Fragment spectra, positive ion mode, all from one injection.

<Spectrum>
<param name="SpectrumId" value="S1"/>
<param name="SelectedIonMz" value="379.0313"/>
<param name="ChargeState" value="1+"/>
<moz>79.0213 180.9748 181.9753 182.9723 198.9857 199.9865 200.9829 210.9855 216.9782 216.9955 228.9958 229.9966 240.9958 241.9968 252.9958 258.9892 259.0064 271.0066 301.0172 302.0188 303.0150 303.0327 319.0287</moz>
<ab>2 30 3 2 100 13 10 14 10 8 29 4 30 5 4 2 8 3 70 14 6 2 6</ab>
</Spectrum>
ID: Unknown. Retention 0.3 min.

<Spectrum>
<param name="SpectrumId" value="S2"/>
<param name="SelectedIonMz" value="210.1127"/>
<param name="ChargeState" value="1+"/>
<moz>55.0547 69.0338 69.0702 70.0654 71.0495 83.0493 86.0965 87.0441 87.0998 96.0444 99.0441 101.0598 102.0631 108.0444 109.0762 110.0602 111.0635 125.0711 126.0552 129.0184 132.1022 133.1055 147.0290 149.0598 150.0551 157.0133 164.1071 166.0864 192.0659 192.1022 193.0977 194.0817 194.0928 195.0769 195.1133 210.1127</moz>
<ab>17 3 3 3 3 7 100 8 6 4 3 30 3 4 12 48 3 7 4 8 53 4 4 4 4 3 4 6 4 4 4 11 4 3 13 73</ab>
<annotation>"C4H7+" "" "" "" "" "C5H7O+" "C5H12N+" "C4H7O2+" "" "" "" "C5H9O2+" "" "C6H6NO+" "" "C6H8NO+" "" "" "C6H8NO2+ (loss of C5H8O)" "" "" "" "" "" "" "" "C10H14NO+ (loss of CH2O2)" "C9H12NO2+ (loss of C2H4O)" "" "C11H14NO2+ (loss of H2O)" "" "C10H12NO3+ (loss of CH4)" "" "" "" "C11H16NO3+ precursor"</annotation>
</Spectrum>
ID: The ion is C11H16NO3+. Retention 0.3 min.

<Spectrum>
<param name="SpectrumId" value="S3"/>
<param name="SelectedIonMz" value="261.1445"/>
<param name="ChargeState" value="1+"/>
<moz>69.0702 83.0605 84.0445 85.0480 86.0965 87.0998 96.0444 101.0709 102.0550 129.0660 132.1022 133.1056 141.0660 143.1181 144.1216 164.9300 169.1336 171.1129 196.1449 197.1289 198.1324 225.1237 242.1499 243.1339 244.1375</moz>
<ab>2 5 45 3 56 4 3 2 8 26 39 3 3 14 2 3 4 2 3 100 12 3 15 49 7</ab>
<annotation>"" "C4H7N2+" "C4H6NO+" "" "C5H12N+" "" "" "" "C4H8NO2+" "C5H9N2O2+" "C6H14NO2+" "" "" "C7H15N2O+" "" "" "" "" "" "C10H17N2O2+ (loss of CH2O2 + H2O)" "" "" "" "C11H19N2O4+ (loss of H2O)" ""</annotation>
</Spectrum>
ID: Ion C11H21N2O5+, likely [M+H]+ of C11H20N2O5; structure open. Retention 0.6 min.
Chance of each structure for C11H20N2O5 [M+H]+: 0.43 glutamylisoleucine, CCC(C)C(NC(=O)C(N)CCC(=O)O)C(=O)O | 0.03 Glu-Leu, CC(C)CC(NC(=O)C(N)CCC(=O)O)C(=O)O | 0.03 gamma-Glu-Ile, CCC(C)C(NC(=O)CCC(N)C(=O)O)C(=O)O | 0.51 not listed

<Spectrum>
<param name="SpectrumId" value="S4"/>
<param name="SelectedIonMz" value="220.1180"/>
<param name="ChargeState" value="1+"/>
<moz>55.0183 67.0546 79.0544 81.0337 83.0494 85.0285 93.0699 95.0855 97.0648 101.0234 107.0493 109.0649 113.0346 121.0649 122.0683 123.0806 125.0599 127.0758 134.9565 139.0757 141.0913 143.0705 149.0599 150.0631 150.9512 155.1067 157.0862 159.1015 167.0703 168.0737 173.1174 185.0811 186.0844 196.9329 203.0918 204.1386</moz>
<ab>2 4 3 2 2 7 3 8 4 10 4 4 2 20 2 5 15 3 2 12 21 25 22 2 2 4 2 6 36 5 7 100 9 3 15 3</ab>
<annotation>"" "" "" "" "" "C4H5O2+" "" "C7H11+" "C6H9O+" "C4H5O3+" "C7H7O+" "C7H9O+" "" "C8H9O+ (loss of CH9NO4)" "" "C8H11O+ (loss of CH7NO4)" "C7H9O2+ (loss of C2H9NO3)" "" "" "C8H11O2+ (loss of CH7NO3)" "C8H13O2+ (loss of CH5NO3)" "C7H11O3+ (loss of C2H7NO2)" "C9H9O2+ (loss of H9NO3)" "" "" "" "" "C8H15O3+ (loss of CH3NO2)" "C9H11O3+ (loss of 2 H2O + NH3)" "" "" "C9H13O4+ (loss of H2O + NH3)" "" "" "C9H15O5+ (loss of NH3)" ""</annotation>
</Spectrum>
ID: The ion is C9H18NO5+. Retention 0.8 min.

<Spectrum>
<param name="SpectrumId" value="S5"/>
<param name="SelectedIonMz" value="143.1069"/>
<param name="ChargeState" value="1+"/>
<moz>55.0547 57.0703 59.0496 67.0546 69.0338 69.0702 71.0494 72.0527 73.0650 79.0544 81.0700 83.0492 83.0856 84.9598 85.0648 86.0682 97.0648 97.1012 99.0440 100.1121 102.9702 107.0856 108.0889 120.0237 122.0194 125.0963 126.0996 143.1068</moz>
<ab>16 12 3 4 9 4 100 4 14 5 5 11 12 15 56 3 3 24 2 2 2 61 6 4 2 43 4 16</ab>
<annotation>"C4H7+ (loss of C4H8O2)" "C4H9+ (loss of C4H6O2)" "" "C5H7+ (loss of C3H8O2)" "C4H5O+ (loss of C4H10O)" "C5H9+ (loss of C3H6O2)" "C4H7O+ (loss of C4H8O)" "" "C4H9O+ (loss of C4H6O)" "C6H7+ (loss of C2H8O2)" "C6H9+ (loss of C2H6O2)" "C5H7O+ (loss of C3H8O)" "C6H11+ (loss of C2H4O2)" "" "C5H9O+ (loss of C3H6O)" "" "" "C7H13+ (loss of CH2O2)" "" "" "" "C8H11+ (loss of 2 H2O)" "" "" "" "C8H13O+ (loss of H2O)" "" "C8H15O2+ precursor"</annotation>
</Spectrum>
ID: The ion is C8H15O2+. Retention 0.9 min.

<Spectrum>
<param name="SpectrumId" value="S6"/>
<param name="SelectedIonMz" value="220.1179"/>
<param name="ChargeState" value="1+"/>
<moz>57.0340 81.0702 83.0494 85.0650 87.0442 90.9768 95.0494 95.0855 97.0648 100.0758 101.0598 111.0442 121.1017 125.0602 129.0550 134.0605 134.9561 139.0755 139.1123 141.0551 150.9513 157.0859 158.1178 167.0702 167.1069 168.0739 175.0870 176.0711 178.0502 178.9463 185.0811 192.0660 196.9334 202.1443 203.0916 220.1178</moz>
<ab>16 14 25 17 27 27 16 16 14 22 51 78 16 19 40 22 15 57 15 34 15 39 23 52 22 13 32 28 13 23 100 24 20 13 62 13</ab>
<annotation>"C3H5O+" "C6H9+" "C5H7O+" "C5H9O+" "C4H7O2+" "" "C6H7O+" "C7H11+" "C6H9O+" "" "C5H9O2+" "C6H7O2+" "" "C7H9O2+ (loss of C2H9NO3)" "C6H9O3+ (loss of C3H9NO2)" "" "" "C8H11O2+ (loss of CH7NO3)" "" "C7H9O3+ (loss of C2H9NO2)" "" "C8H13O3+ (loss of CH5NO2)" "C8H16NO2+ (loss of CH2O3)" "C9H11O3+ (loss of 2 H2O + NH3)" "" "" "" "" "" "" "C9H13O4+ (loss of H2O + NH3)" "" "" "" "C9H15O5+ (loss of NH3)" "C9H18NO5+ precursor"</annotation>
</Spectrum>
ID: The ion is C9H18NO5+. Retention 1.0 min.

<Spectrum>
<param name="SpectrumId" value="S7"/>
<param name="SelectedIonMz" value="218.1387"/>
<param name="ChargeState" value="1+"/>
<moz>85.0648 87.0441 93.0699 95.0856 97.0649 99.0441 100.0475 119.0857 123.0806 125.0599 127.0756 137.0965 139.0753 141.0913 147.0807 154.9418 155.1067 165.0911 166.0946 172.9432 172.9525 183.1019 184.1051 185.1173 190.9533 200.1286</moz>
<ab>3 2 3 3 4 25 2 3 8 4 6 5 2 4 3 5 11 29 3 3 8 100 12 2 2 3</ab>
<annotation>"" "" "" "" "" "C5H7O2+" "" "" "C8H11O+ (loss of C2H9NO3)" "" "C7H11O2+ (loss of C3H9NO2)" "C9H13O+ (loss of CH7NO3)" "" "C8H13O2+ (loss of C2H7NO2)" "" "" "C9H15O2+ (loss of CH5NO2)" "C10H13O2+ (loss of 2 H2O + NH3)" "" "" "" "C10H15O3+ (loss of H2O + NH3)" "" "" "" ""</annotation>
</Spectrum>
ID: The ion is C10H20NO4+. Retention 1.5 min.

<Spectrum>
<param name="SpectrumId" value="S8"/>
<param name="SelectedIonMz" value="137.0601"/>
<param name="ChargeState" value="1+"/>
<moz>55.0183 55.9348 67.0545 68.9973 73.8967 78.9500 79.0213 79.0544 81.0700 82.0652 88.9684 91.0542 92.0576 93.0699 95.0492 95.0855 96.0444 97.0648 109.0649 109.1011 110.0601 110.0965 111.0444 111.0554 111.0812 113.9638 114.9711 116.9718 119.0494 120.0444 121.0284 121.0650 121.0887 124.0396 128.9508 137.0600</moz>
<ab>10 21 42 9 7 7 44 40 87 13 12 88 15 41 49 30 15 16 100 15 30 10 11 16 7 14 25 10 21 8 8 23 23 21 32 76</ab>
<annotation>"C3H3O+ (loss of C5H6O)" "" "C5H7+ (loss of C3H2O2)" "C3HO2+ (loss of C5H8)" "" "" "" "C6H7+ (loss of C2H2O2)" "C6H9+ (loss of C2O2)" "" "" "C7H7+ (loss of CH2O2)" "" "C7H9+ (loss of CO2)" "C6H7O+ (loss of C2H2O)" "" "" "" "C7H9O+ (loss of CO)" "" "" "" "C6H7O2+ (loss of C2H2)" "" "" "" "" "" "C8H7O+ (loss of H2O)" "" "C7H5O2+ (loss of CH4)" "" "" "" "" "C8H9O2+ precursor"</annotation>
</Spectrum>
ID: The ion is C8H9O2+. Retention 1.6 min.

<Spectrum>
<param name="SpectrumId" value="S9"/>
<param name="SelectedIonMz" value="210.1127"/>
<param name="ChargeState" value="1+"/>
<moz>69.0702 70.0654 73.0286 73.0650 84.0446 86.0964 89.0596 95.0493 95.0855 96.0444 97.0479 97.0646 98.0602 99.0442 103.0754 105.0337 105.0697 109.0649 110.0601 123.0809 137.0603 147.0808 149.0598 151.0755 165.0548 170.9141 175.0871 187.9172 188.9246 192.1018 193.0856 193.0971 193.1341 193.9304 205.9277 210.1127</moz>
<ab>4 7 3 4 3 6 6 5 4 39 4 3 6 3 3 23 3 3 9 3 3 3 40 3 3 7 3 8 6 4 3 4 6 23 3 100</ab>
<annotation>"C5H9+" "C4H8N+" "C3H5O2+" "C4H9O+" "C4H6NO+" "C5H12N+" "" "C6H7O+" "C7H11+" "C5H6NO+" "" "C6H9O+" "C5H8NO+" "C5H7O2+" "C5H11O2+" "C7H5O+" "C8H9+" "C7H9O+" "C6H8NO+" "C8H11O+ (loss of C3H5NO2)" "C8H9O2+ (loss of C3H7NO)" "C10H11O+ (loss of CH5NO2)" "C9H9O2+ (loss of C2H7NO)" "C9H11O2+ (loss of C2H5NO)" "C9H9O3+ (loss of C2H7N)" "" "" "" "" "C11H14NO2+ (loss of H2O)" "C11H13O3+ (loss of NH3)" "" "" "" "" "C11H16NO3+ precursor"</annotation>
</Spectrum>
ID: The ion is C11H16NO3+. Retention 1.6 min.
Chance of each structure for C11H15NO3 [M+H]+: 0.10 N,N-bis(2-hydroxyethyl)benzamide, O=C(c1ccccc1)N(CCO)CCO | 0.90 not listed

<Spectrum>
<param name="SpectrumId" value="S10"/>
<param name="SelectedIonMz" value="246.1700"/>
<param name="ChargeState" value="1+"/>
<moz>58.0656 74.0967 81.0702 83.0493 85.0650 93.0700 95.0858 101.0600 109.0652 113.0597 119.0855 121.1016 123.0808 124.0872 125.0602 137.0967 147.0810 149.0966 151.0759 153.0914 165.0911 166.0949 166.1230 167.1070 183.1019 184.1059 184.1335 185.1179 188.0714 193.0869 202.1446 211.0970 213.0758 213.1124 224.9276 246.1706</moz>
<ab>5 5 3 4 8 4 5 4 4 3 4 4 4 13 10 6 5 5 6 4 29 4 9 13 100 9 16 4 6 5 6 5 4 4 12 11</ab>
<annotation>"" "" "" "C5H7O+" "C5H9O+" "" "C7H11+" "" "C7H9O+" "" "C9H11+" "C9H13+" "C8H11O+" "" "C7H9O2+" "C9H13O+" "C10H11O+ (loss of C2H13NO3)" "C10H13O+ (loss of C2H11NO3)" "C9H11O2+ (loss of C3H13NO2)" "C9H13O2+ (loss of C3H11NO2)" "C10H13O2+ (loss of C2H11NO2)" "" "C10H16NO+ (loss of C2H8O3)" "C10H15O2+ (loss of C2H9NO2)" "C10H15O3+ (loss of C2H9NO)" "" "C10H18NO2+ (loss of C2H6O2)" "" "" "" "C10H20NO3+ (loss of C2H4O)" "" "" "" "" "C12H24NO4+ precursor"</annotation>
</Spectrum>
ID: Ion C12H24NO4+, likely [M+NH4]+ of C12H20O4; structure open. Retention 1.6 min.

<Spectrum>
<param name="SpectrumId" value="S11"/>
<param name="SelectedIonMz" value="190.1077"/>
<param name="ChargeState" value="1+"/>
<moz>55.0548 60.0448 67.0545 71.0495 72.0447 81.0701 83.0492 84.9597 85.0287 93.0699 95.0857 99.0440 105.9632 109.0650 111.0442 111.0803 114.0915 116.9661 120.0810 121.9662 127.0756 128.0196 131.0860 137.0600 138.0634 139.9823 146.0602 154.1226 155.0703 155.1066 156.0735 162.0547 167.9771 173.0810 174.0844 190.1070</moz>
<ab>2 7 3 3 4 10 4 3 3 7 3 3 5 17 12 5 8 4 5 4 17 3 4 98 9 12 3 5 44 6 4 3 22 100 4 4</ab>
<annotation>"" "" "" "" "" "C6H9+" "" "" "" "C7H9+ (loss of CH7NO4)" "" "" "" "C7H9O+ (loss of CH7NO3)" "C6H7O2+ (loss of C2H9NO2)" "C7H11O+ (loss of CH5NO3)" "" "" "" "" "C7H11O2+ (loss of CH5NO2)" "" "" "C8H9O2+ (loss of 2 H2O + NH3)" "" "" "" "" "C8H11O3+ (loss of H2O + NH3)" "" "" "" "" "C8H13O4+ (loss of NH3)" "" "C8H16NO4+ precursor"</annotation>
</Spectrum>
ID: The ion is C8H16NO4+. Retention 1.6 min.

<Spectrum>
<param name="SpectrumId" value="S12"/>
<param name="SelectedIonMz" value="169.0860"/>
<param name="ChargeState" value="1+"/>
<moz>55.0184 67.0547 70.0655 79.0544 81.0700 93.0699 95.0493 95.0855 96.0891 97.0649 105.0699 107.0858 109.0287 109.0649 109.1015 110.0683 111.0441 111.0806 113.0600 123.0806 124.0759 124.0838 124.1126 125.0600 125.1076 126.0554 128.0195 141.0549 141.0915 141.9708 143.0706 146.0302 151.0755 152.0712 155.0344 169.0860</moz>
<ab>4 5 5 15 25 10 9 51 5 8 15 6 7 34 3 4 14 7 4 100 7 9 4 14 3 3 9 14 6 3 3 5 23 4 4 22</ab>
<annotation>"" "C5H7+" "" "C6H7+ (loss of C3H6O3)" "C6H9+ (loss of C3H4O3)" "C7H9+ (loss of C2H4O3)" "C6H7O+ (loss of C3H6O2)" "C7H11+ (loss of C2H2O3)" "" "C6H9O+ (loss of C3H4O2)" "C8H9+ (loss of CH2O2 + H2O)" "C8H11+ (loss of CH2O3)" "C6H5O2+ (loss of C3H8O)" "C7H9O+ (loss of C2H4O2)" "" "" "C6H7O2+ (loss of C3H6O)" "C7H11O+ (loss of C2H2O2)" "" "C8H11O+ (loss of CH2O2)" "" "" "" "C7H9O2+ (loss of C2H4O)" "" "" "" "C7H9O3+ (loss of C2H4)" "C8H13O2+ (loss of CO)" "" "" "" "C9H11O2+ (loss of H2O)" "" "" "C9H13O3+ precursor"</annotation>
</Spectrum>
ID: The ion is C9H13O3+. Retention 1.7 min.

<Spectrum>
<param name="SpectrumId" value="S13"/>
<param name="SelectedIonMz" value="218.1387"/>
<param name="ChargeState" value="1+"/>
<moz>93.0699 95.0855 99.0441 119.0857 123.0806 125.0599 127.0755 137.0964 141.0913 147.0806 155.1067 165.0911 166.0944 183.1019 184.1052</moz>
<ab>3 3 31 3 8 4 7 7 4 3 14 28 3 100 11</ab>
<annotation>"" "" "C5H7O2+" "" "C8H11O+ (loss of C2H9NO3)" "C7H9O2+ (loss of C3H11NO2)" "C7H11O2+ (loss of C3H9NO2)" "C9H13O+ (loss of CH7NO3)" "C8H13O2+ (loss of C2H7NO2)" "" "C9H15O2+ (loss of CH5NO2)" "C10H13O2+ (loss of 2 H2O + NH3)" "" "C10H15O3+ (loss of H2O + NH3)" ""</annotation>
</Spectrum>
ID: Ion C10H20NO4+, likely [M+NH4]+ of C10H16O4; structure open. Retention 1.7 min.
Chance of each structure for C10H16O4 [M+NH4]+: 0.18 6,9-dioxo-decanoic acid, CC(=O)CCC(=O)CCCCC(=O)O | 0.82 not listed

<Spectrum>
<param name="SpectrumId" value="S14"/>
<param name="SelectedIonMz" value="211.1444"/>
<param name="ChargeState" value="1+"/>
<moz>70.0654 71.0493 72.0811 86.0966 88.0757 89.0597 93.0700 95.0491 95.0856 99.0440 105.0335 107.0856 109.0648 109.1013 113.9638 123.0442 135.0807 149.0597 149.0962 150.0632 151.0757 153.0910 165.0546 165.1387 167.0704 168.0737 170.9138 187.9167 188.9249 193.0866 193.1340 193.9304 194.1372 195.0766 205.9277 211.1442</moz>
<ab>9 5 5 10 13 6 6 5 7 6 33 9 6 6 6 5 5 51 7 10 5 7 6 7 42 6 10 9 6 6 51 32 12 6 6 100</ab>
<annotation>"C4H8N+" "C4H7O+" "C4H10N+" "C5H12N+" "C4H10NO+" "" "C7H9+" "C6H7O+" "C7H11+" "C5H7O2+" "C7H5O+" "C8H11+" "C7H9O+" "C8H13+" "" "C7H7O2+ (loss of C4H12N2)" "C9H11O+ (loss of C2H8N2O)" "" "C10H13O+ (loss of CH6N2O)" "" "C9H11O2+ (loss of C2H8N2)" "C9H13O2+ (loss of C2H6N2)" "" "C10H17N2+ (loss of CH2O2)" "" "" "" "" "" "" "C11H17N2O+ (loss of H2O)" "" "" "" "" "C11H19N2O2+ precursor"</annotation>
</Spectrum>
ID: The ion is C11H19N2O2+. Retention 1.7 min.

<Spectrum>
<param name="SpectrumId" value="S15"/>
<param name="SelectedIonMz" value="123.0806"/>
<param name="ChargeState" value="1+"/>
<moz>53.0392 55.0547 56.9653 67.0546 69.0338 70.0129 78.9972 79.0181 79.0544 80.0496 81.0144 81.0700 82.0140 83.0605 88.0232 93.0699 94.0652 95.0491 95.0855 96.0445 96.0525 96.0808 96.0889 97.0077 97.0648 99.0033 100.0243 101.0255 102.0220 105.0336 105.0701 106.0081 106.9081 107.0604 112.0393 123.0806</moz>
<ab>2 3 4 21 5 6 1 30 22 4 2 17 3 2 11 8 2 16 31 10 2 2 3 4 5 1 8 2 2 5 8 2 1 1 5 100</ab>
<annotation>"C4H5+ (loss of C4H6O)" "C4H7+ (loss of C4H4O)" "" "C5H7+ (loss of C3H4O)" "C4H5O+ (loss of C4H6)" "" "" "C5H3O+ (loss of C3H8)" "C6H7+ (loss of C2H4O)" "" "" "C6H9+ (loss of C2H2O)" "" "" "" "C7H9+ (loss of CH2O)" "" "C6H7O+ (loss of C2H4)" "C7H11+ (loss of CO)" "" "" "" "" "" "C6H9O+ (loss of C2H2)" "" "" "" "" "" "C8H9+ (loss of H2O)" "" "" "" "" "C8H11O+ precursor"</annotation>
</Spectrum>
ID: The ion is C8H11O+. Retention 1.7 min.

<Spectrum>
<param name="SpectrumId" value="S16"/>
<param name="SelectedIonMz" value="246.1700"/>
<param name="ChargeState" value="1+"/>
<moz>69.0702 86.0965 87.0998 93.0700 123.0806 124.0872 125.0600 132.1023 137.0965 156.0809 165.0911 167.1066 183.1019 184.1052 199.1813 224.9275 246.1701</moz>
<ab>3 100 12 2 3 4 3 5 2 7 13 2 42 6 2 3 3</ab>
<annotation>"" "C5H12N+" "" "" "" "" "" "C6H14NO2+" "" "" "C10H13O2+ (loss of C2H11NO2)" "" "C10H15O3+ (loss of C2H9NO)" "" "" "" "C12H24NO4+ precursor"</annotation>
</Spectrum>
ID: The ion is C12H24NO4+. Class: Carboxylic acids and derivatives. Retention 1.8 min.

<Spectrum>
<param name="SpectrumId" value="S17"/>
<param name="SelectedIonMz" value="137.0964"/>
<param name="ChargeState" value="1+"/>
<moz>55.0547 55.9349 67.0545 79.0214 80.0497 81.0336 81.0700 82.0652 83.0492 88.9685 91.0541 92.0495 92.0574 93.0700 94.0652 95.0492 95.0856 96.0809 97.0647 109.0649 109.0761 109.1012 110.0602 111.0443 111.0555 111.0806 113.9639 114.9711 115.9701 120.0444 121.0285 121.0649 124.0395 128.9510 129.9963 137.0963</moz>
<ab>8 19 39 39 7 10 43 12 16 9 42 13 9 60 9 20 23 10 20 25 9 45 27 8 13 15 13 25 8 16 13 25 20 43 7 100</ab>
<annotation>"C4H7+ (loss of C5H6O)" "" "C5H7+ (loss of C4H6O)" "" "" "C5H5O+ (loss of C4H8)" "C6H9+ (loss of C3H4O)" "" "C5H7O+ (loss of C4H6)" "" "C7H7+ (loss of C2H6O)" "" "" "C7H9+ (loss of C2H4O)" "" "C6H7O+ (loss of C3H6)" "C7H11+ (loss of C2H2O)" "" "C6H9O+ (loss of C3H4)" "C7H9O+ (loss of C2H4)" "" "C8H13+ (loss of CO)" "" "" "" "C7H11O+ (loss of C2H2)" "" "" "" "" "" "C8H9O+ (loss of CH4)" "" "" "" "C9H13O+ precursor"</annotation>
</Spectrum>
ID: The ion is C9H13O+. May be an in-source fragment. Retention 1.8 min.

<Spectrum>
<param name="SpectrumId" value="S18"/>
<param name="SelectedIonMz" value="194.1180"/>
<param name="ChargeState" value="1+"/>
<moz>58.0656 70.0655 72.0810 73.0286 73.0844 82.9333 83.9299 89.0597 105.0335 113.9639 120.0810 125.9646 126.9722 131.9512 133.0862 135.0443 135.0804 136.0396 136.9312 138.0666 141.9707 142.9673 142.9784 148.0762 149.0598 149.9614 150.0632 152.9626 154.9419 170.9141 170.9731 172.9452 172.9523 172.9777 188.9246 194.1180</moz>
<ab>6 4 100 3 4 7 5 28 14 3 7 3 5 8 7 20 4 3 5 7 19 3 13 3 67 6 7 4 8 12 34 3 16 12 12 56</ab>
<annotation>"C3H8N+" "" "C4H10N+" "" "" "" "" "" "C7H5O+ (loss of C4H11NO)" "" "C8H10N+ (loss of C3H6O2)" "" "" "" "" "C8H7O2+ (loss of C3H9N)" "" "" "" "" "" "" "" "" "C9H9O2+ (loss of C2H7N)" "" "" "" "" "" "" "" "" "" "" "C11H16NO2+ precursor"</annotation>
</Spectrum>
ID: Ion C11H16NO2+, likely [M+H]+ of C11H15NO2; structure open. Retention 1.8 min.
Chance of each structure for C11H15NO2 [M+H]+: 0.40 2-(Dimethylamino)ethyl benzoate, CN(C)CCOC(=O)c1ccccc1 | 0.60 not listed

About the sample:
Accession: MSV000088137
